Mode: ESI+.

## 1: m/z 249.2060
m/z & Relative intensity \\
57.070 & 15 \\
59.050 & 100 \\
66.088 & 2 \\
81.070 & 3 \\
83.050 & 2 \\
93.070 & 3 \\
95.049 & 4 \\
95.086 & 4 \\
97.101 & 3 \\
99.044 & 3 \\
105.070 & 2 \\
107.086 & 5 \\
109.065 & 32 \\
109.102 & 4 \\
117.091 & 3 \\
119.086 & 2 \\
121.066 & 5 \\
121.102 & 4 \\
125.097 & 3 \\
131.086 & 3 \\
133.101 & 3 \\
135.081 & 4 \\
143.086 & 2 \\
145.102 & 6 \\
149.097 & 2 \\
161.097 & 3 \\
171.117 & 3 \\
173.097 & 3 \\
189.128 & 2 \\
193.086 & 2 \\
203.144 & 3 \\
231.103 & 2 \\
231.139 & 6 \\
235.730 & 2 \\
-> Ion C13H29O4+, likely [M+H]+ of C13H28O4; structure open. Likely class: Organooxygen compounds. Retention 240 s.
Peak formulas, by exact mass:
- 57.070 C4H9+
- 59.050 C3H7O+
- 95.086 C7H11+
- 107.086 C8H11+
- 109.065 C7H9O+

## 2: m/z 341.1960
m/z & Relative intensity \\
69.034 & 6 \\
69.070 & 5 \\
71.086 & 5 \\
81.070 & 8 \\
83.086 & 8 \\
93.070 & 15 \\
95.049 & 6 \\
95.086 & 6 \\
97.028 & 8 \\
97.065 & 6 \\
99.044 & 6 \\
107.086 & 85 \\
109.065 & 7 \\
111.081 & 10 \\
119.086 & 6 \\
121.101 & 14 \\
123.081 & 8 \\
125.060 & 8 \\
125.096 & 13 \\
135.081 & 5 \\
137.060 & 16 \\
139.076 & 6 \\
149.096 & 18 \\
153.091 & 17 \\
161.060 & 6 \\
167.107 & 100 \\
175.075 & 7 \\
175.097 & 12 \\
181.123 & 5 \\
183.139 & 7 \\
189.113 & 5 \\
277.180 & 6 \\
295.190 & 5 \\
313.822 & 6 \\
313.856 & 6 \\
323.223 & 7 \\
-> Ion formula C18H29O6+; adduct and structure open. Retention 242 s.
Peak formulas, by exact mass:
- 69.034 C4H5O+
- 69.070 C5H9+
- 71.086 C5H11+
- 81.070 C6H9+
- 83.086 C6H11+
- 93.070 C7H9+
- 95.049 C6H7O+
- 95.086 C7H11+
- 97.028 C5H5O2+
- 97.065 C6H9O+
- 99.044 C5H7O2+
- 107.086 C8H11+
- 109.065 C7H9O+
- 111.081 C7H11O+
- 119.086 C9H11+
- 121.101 C9H13+
- 125.060 C7H9O2+
- 125.096 C8H13O+
- 135.081 C9H11O+
- 137.060 C8H9O2+
- 139.076 C8H11O2+
- 149.096 C10H13O+
- 153.091 C9H13O2+
- 161.060 C10H9O2+
- 167.107 C10H15O2+
- 175.075 C11H11O2+
- 175.097 C8H15O4+
- 181.123 C11H17O2+
- 183.139 C11H19O2+
- 189.113 C9H17O4+
- 277.180 C17H25O3+ loss of CH2O2 + H2O
- 295.190 C17H27O4+ loss of CH2O2

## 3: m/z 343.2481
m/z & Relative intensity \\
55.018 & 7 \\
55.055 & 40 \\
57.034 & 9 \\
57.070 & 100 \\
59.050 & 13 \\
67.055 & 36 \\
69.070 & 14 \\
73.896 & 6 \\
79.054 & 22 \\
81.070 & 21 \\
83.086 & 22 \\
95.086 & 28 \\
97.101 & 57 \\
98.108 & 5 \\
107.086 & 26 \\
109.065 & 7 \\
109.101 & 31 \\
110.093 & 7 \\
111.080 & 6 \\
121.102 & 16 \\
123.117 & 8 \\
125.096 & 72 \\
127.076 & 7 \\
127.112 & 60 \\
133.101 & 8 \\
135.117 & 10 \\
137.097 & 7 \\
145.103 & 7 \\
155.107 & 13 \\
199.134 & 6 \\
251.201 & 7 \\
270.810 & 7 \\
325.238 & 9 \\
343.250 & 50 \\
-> Ion formula C19H35O5+; adduct and structure open. Retention 290 s.
Peak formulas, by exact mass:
- 55.018 C3H3O+
- 55.055 C4H7+
- 57.034 C3H5O+
- 57.070 C4H9+
- 59.050 C3H7O+
- 67.055 C5H7+
- 69.070 C5H9+
- 79.054 C6H7+
- 81.070 C6H9+
- 83.086 C6H11+
- 95.086 C7H11+
- 97.101 C7H13+
- 107.086 C8H11+
- 109.065 C7H9O+
- 109.101 C8H13+
- 111.080 C7H11O+
- 121.102 C9H13+
- 123.117 C9H15+
- 125.096 C8H13O+
- 127.076 C7H11O2+
- 127.112 C8H15O+
- 133.101 C10H13+
- 135.117 C10H15+
- 137.097 C9H13O+
- 155.107 C9H15O2+
- 199.134 C11H19O3+
- 251.201 C16H27O2+ loss of C3H8O3
- 325.238 C19H33O4+ loss of H2O
- 343.250 C19H35O5+ (precursor)

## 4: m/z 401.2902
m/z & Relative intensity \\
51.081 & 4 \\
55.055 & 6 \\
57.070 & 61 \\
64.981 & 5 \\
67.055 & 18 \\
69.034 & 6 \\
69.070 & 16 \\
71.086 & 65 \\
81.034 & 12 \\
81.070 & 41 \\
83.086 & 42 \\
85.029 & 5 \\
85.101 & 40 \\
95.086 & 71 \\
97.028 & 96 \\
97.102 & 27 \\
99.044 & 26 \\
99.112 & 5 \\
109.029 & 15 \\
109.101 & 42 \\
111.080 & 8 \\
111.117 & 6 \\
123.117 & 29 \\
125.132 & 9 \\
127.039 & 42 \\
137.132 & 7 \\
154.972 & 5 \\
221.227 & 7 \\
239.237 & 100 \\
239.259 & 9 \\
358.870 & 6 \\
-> Level 3: related to the [M+H]+ ion of Ascorbyl palmitate, CCCCCCCCCCCCCCCC(=O)OCC(O)C1OC(=O)C(O)=C1O, with +H2 -O (-13.9793 Da). So [M+H]+ of C22H40O6. Reads as a carbonyl reduced to CH2. The link is tentative. Retention 319 s.
Peak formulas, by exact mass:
- 55.055 C4H7+
- 57.070 C4H9+
- 67.055 C5H7+
- 69.034 C4H5O+
- 69.070 C5H9+
- 71.086 C5H11+
- 81.034 C5H5O+
- 81.070 C6H9+
- 83.086 C6H11+
- 85.029 C4H5O2+
- 85.101 C6H13+
- 95.086 C7H11+
- 97.028 C5H5O2+
- 97.102 C7H13+
- 99.044 C5H7O2+
- 109.101 C8H13+
- 111.117 C8H15+
- 123.117 C9H15+
- 125.132 C9H17+
- 127.039 C6H7O3+
- 137.132 C10H17+
- 221.227 C16H29+
- 239.237 C16H31O+

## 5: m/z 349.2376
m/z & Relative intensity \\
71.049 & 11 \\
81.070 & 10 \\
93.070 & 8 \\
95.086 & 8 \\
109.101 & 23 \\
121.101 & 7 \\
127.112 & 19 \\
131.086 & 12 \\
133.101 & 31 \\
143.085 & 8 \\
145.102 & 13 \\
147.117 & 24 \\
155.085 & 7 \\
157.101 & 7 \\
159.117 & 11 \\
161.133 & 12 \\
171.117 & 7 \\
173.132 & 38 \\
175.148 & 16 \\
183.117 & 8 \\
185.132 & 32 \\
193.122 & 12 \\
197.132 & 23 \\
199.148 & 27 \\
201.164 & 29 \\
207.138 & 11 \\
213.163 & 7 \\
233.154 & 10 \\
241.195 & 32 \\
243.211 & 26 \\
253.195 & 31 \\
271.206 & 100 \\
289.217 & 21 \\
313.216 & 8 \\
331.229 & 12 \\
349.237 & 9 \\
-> Ion formula C21H33O4+; adduct and structure open. Retention 319 s.
Peak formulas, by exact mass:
- 71.049 C4H7O+
- 81.070 C6H9+
- 93.070 C7H9+
- 95.086 C7H11+
- 109.101 C8H13+
- 121.101 C9H13+
- 127.112 C8H15O+
- 131.086 C10H11+
- 133.101 C10H13+
- 143.085 C11H11+
- 145.102 C11H13+
- 147.117 C11H15+
- 155.085 C12H11+
- 157.101 C12H13+
- 159.117 C12H15+
- 161.133 C12H17+
- 171.117 C13H15+
- 173.132 C13H17+
- 175.148 C13H19+
- 183.117 C14H15+
- 185.132 C14H17+
- 193.122 C12H17O2+
- 199.148 C15H19+
- 201.164 C15H21+
- 207.138 C13H19O2+
- 213.163 C16H21+
- 233.154 C15H21O2+
- 241.195 C18H25+
- 243.211 C18H27+
- 253.195 C19H25+ loss of C2H8O4
- 271.206 C19H27O+ loss of C2H6O3
- 289.217 C19H29O2+ loss of C2H4O2
- 313.216 C21H29O2+ loss of 2 H2O
- 349.237 C21H33O4+ (precursor)

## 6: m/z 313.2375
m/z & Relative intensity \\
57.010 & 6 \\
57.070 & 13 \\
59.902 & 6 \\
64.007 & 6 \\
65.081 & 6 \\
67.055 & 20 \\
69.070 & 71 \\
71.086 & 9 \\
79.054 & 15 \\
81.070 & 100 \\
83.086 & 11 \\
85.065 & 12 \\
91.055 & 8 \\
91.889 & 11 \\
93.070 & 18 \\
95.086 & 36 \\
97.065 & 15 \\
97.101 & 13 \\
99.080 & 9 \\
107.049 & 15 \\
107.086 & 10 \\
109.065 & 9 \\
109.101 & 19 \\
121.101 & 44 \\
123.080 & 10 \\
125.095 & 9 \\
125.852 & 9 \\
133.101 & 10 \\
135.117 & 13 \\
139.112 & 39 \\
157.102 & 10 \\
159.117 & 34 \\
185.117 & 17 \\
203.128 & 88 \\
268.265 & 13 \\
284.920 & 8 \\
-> Ion formula C18H33O4+; adduct and structure open. Retention 324 s.
Peak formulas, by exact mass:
- 57.070 C4H9+
- 67.055 C5H7+
- 69.070 C5H9+
- 71.086 C5H11+
- 79.054 C6H7+
- 81.070 C6H9+
- 83.086 C6H11+
- 85.065 C5H9O+
- 91.055 C7H7+
- 93.070 C7H9+
- 95.086 C7H11+
- 97.065 C6H9O+
- 97.101 C7H13+
- 99.080 C6H11O+
- 107.049 C7H7O+
- 107.086 C8H11+
- 109.065 C7H9O+
- 109.101 C8H13+
- 121.101 C9H13+
- 133.101 C10H13+
- 135.117 C10H15+
- 139.112 C9H15O+
- 157.102 C12H13+
- 159.117 C12H15+
- 185.117 C10H17O3+
- 203.128 C10H19O4+

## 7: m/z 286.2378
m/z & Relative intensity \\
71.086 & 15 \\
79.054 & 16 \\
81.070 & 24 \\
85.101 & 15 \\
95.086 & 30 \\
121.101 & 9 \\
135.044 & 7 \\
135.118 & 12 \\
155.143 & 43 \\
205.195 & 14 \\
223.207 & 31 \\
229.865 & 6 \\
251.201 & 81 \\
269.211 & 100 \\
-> Ion C16H32NO3+, likely [M+NH4]+ of C16H28O3; structure open. Retention 331 s.
Peak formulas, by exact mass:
- 71.086 C5H11+
- 79.054 C6H7+
- 81.070 C6H9+
- 85.101 C6H13+
- 95.086 C7H11+
- 121.101 C9H13+
- 135.118 C10H15+
- 155.143 C10H19O+
- 205.195 C15H25+ loss of CH7NO3
- 223.207 C15H27O+ loss of CH5NO2
- 251.201 C16H27O2+ loss of H2O + NH3
- 269.211 C16H29O3+ loss of NH3

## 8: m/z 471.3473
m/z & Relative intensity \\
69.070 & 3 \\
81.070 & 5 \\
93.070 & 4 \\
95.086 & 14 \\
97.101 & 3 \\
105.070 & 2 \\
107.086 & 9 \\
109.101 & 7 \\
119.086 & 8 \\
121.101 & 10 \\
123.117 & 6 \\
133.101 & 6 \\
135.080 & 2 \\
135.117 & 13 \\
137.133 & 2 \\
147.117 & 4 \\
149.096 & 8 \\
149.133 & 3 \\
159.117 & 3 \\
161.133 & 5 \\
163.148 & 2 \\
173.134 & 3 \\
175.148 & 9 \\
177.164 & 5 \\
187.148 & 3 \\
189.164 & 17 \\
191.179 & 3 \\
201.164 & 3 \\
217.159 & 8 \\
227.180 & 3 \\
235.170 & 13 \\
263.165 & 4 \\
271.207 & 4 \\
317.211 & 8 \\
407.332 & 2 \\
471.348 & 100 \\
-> [M+H]+, C30H46O4, CC1(C(=O)O)CCC2(C)CCC3(C)C(=CC(=O)C4C5(C)CCC(O)C(C)(C)C5CCC43C)C2C1, enoxolone [level 2] Alternative with the same formula: CC1(C(=O)O)CCC2(C)CCC3(C)C(=C2C1)CC(=O)C1C2(C)CCC(O)C(C)(C)C2CCC13C. Class: Lipids and lipid-like molecules / Prenol lipids. Retention 334 s.
Peak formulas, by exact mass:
- 81.070 C6H9+
- 93.070 C7H9+
- 95.086 C7H11+
- 107.086 C8H11+
- 109.101 C8H13+
- 119.086 C9H11+
- 121.101 C9H13+
- 123.117 C9H15+
- 133.101 C10H13+
- 135.080 C9H11O+
- 135.117 C10H15+
- 147.117 C11H15+
- 149.096 C10H13O+
- 149.133 C11H17+
- 159.117 C12H15+
- 161.133 C12H17+
- 173.134 C13H17+
- 175.148 C13H19+
- 177.164 C13H21+
- 189.164 C14H21+
- 191.179 C14H23+
- 217.159 C15H21O+
- 235.170 C15H23O2+
- 263.165 C16H23O3+
- 271.207 C19H27O+
- 317.211 C20H29O3+
- 407.332 C29H43O+ loss of CH2O2 + H2O
- 471.348 C30H47O4+ (precursor)

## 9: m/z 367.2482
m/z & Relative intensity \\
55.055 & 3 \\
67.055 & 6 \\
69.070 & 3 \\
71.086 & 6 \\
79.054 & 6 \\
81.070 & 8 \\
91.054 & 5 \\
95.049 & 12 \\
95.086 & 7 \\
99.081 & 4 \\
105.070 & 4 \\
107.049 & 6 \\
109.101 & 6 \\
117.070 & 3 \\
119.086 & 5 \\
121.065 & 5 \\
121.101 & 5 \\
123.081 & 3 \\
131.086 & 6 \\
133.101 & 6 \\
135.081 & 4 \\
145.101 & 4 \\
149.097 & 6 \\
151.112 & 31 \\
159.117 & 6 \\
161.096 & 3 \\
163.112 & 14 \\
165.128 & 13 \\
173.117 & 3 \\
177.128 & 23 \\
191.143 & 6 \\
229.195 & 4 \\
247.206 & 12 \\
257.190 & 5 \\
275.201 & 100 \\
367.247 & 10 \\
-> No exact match. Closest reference: FA 18:2;O3 ([M+H-H2O]+ 311.2217), shifted by +56.0262 (+C3H4O). Ion formula C21H35O5+. Treat the relationship as a lead only. Retention 339 s.
Peak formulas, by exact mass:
- 55.055 C4H7+
- 67.055 C5H7+
- 69.070 C5H9+
- 79.054 C6H7+
- 81.070 C6H9+
- 91.054 C7H7+
- 95.049 C6H7O+
- 95.086 C7H11+
- 105.070 C8H9+
- 109.101 C8H13+
- 117.070 C9H9+
- 119.086 C9H11+
- 121.101 C9H13+
- 131.086 C10H11+
- 133.101 C10H13+
- 135.081 C9H11O+
- 145.101 C11H13+
- 149.097 C10H13O+
- 151.112 C10H15O+
- 159.117 C12H15+
- 161.096 C11H13O+
- 163.112 C11H15O+
- 165.128 C11H17O+
- 177.128 C12H17O+
- 191.143 C13H19O+
- 229.195 C17H25+
- 257.190 C18H25O+
- 275.201 C18H27O2+ loss of C3H8O3
- 367.247 C21H35O5+ (precursor)

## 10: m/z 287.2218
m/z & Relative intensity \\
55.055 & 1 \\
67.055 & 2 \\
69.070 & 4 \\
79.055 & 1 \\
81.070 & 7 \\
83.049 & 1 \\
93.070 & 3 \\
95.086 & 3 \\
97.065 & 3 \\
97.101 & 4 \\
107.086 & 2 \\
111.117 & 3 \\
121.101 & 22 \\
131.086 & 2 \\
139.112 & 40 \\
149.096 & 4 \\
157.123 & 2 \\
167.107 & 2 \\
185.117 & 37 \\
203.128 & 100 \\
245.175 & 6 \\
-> Ion C16H31O4+, likely [M+H]+ of C16H30O4; structure open. Likely class: Fatty Acyls. Retention 358 s.
Ranked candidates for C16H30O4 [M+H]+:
- Diisopropyl sebacate, CC(C)OC(=O)CCCCCCCCC(=O)OC(C)C, p=30%
- something else, p=70%
Peak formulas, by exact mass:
- 81.070 C6H9+
- 121.101 C9H13+
- 139.112 C9H15O+
- 149.096 C10H13O+
- 185.117 C10H17O3+
- 203.128 C10H19O4+ loss of C6H12
- 245.175 C13H25O4+ loss of C3H6

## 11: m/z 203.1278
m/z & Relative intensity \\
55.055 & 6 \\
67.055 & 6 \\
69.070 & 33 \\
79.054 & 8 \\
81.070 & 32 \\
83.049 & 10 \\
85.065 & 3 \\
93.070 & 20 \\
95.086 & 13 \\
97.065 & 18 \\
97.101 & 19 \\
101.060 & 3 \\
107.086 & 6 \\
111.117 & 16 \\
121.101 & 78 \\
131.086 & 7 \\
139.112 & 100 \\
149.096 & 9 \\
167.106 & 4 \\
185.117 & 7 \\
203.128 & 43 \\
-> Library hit: Sebacic acid; C10H18O4; [M+H]+; O=C(O)CCCCCCCCC(=O)O. Lipid shorthand: FA 10:1;O2. No standard was run, so an isomer is possible. Compound class: Lipids and lipid-like molecules > Fatty Acyls. Co-elutes with scan 10, which gives this ion as a fragment: possibly formed in the source. Retention 358 s.
Peak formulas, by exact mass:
- 55.055 C4H7+
- 67.055 C5H7+
- 69.070 C5H9+
- 79.054 C6H7+
- 81.070 C6H9+
- 83.049 C5H7O+
- 93.070 C7H9+
- 95.086 C7H11+
- 97.065 C6H9O+
- 97.101 C7H13+
- 107.086 C8H11+ loss of C2H8O4
- 111.117 C8H15+ loss of C2H4O4
- 121.101 C9H13+ loss of CH6O4
- 131.086 C10H11+ loss of H8O4
- 139.112 C9H15O+ loss of CH2O2 + H2O
- 149.096 C10H13O+ loss of 3 H2O
- 203.128 C10H19O4+ (precursor)

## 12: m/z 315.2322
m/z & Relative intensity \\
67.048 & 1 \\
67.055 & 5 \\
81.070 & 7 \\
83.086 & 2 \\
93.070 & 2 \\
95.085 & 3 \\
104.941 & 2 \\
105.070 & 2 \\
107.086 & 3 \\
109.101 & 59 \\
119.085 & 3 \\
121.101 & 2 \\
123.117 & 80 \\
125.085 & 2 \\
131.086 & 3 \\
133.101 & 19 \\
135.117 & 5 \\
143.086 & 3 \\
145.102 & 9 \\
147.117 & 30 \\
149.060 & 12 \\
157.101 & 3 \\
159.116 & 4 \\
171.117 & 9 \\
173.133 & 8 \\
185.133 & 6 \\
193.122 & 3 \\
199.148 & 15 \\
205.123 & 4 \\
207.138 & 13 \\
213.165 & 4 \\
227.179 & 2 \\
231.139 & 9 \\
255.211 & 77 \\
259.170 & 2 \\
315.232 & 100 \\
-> Ion formula C21H31O2+; adduct and structure open. Likely class: Prenol lipids. Retention 360 s.
Peak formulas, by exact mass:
- 67.055 C5H7+
- 81.070 C6H9+
- 109.101 C8H13+
- 119.085 C9H11+
- 123.117 C9H15+
- 131.086 C10H11+
- 133.101 C10H13+
- 135.117 C10H15+
- 145.102 C11H13+
- 147.117 C11H15+
- 149.060 C9H9O2+
- 171.117 C13H15+
- 173.133 C13H17+
- 185.133 C14H17+
- 199.148 C15H19+
- 205.123 C13H17O2+
- 207.138 C13H19O2+
- 213.165 C16H21+
- 231.139 C15H19O2+ loss of C6H12
- 255.211 C19H27+ loss of C2H4O2
- 315.232 C21H31O2+ (precursor)

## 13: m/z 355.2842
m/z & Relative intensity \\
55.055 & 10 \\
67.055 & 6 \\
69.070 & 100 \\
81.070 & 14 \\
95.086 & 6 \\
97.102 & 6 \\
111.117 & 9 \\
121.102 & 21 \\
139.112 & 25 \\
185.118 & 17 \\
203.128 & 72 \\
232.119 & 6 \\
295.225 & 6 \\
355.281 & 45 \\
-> Tentative composition C21H39O4+. Retention 369 s.
Peak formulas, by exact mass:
- 55.055 C4H7+
- 67.055 C5H7+
- 69.070 C5H9+
- 81.070 C6H9+
- 95.086 C7H11+
- 97.102 C7H13+
- 111.117 C8H15+
- 121.102 C9H13+
- 139.112 C9H15O+
- 185.118 C10H17O3+
- 203.128 C10H19O4+
- 355.281 C21H39O4+ (precursor)

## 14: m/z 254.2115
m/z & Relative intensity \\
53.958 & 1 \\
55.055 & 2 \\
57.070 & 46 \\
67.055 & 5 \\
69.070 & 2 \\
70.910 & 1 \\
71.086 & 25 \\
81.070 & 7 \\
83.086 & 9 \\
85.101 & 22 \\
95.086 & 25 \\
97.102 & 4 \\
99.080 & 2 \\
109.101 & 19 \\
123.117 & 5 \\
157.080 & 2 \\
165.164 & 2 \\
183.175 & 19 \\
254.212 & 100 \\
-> Ion formula C15H28NO2+; adduct and structure open. Retention 373 s.
Peak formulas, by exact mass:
- 55.055 C4H7+
- 57.070 C4H9+
- 67.055 C5H7+
- 69.070 C5H9+
- 71.086 C5H11+
- 81.070 C6H9+
- 83.086 C6H11+
- 85.101 C6H13+
- 95.086 C7H11+
- 97.102 C7H13+
- 109.101 C8H13+
- 123.117 C9H15+
- 183.175 C12H23O+ loss of C3H5NO
- 254.212 C15H28NO2+ (precursor)

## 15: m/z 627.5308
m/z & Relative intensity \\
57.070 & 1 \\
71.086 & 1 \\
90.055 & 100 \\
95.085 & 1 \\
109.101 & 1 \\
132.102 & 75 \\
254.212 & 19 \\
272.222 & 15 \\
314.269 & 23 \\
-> Ion formula C36H71N2O6+; adduct and structure open. Likely class: Carboxylic acids and derivatives. Retention 373 s.
Ranked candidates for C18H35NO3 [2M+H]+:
- propan-2-yl 2-[dodecanoyl(methyl)amino]acetate, CCCCCCCCCCCC(=O)N(C)CC(=O)OC(C)C, p=30%
- propan-2-yl (2S)-2-(dodecanoylamino)propanoate, CCCCCCCCCCCC(=O)NC(C)C(=O)OC(C)C, p=8%
- propyl 2-[dodecanoyl(methyl)amino]acetate, CCCCCCCCCCCC(=O)N(C)CC(=O)OCCC, p=4%
- something else, p=58%
Peak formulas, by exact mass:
- 90.055 C3H8NO2+
- 132.102 C6H14NO2+
- 254.212 C15H28NO2+
- 272.222 C15H30NO3+
- 314.269 C18H36NO3+

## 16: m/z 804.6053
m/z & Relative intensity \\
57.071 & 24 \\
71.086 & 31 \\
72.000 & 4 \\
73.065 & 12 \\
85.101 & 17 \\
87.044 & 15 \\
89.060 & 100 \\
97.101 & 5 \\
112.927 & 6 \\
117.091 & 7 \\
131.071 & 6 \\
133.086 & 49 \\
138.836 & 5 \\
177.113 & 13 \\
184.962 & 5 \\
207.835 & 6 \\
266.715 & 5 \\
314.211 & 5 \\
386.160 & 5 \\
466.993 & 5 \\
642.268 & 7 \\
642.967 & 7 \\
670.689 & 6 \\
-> Ion C40H86NO14+, likely [M+NH4]+ of C40H82O14; structure open. Likely class: Organooxygen compounds. Retention 379 s.
Ranked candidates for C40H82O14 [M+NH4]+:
- CCCCCCCCCCCCCCOCCOCCOCCOCCOCCOCCOCCOCCOCCOCCOCCOCCOCCO, p=51%
- something else, p=49%
Peak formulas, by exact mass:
- 57.071 C4H9+
- 71.086 C5H11+
- 73.065 C4H9O+
- 85.101 C6H13+
- 87.044 C4H7O2+
- 89.060 C4H9O2+
- 97.101 C7H13+
- 117.091 C6H13O2+
- 131.071 C6H11O3+
- 133.086 C6H13O3+
- 177.113 C8H17O4+
- 314.211 C20H28NO2+

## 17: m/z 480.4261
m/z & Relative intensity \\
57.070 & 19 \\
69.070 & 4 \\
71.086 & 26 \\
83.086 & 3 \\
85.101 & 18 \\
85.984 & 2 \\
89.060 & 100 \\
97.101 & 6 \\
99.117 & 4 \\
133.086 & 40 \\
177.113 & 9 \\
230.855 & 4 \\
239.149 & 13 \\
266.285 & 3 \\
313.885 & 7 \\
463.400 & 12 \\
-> Ion C26H58NO6+, likely [M+NH4]+ of C26H54O6; structure open. Likely class: Organooxygen compounds. Retention 425 s.
Ranked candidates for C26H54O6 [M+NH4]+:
- 2-[2-[2-[2-(2-hexadecoxyethoxy)ethoxy]ethoxy]ethoxy]ethanol, CCCCCCCCCCCCCCCCOCCOCCOCCOCCOCCO, p=48%
- something else, p=52%
Peak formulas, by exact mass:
- 57.070 C4H9+
- 71.086 C5H11+
- 85.101 C6H13+
- 97.101 C7H13+
- 239.149 C10H23O6+
- 463.400 C26H55O6+ loss of NH3

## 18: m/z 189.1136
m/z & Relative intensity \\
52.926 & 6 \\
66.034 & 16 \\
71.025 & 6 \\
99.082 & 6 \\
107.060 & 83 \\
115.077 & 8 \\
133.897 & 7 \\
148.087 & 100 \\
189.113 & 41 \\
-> Ion formula C10H13N4+; adduct and structure open. Retention 510 s.
Peak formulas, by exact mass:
- 66.034 C4H4N+
- 107.060 C6H7N2+ loss of C4H6N2
- 148.087 C8H10N3+ loss of C2H3N
- 189.113 C10H13N4+ (precursor)

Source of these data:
Sample origin: Homo sapiens
Acquired on: Q Exactive
Sample metadata: material: skin swab
Data set: Pharm vs Control Skin study
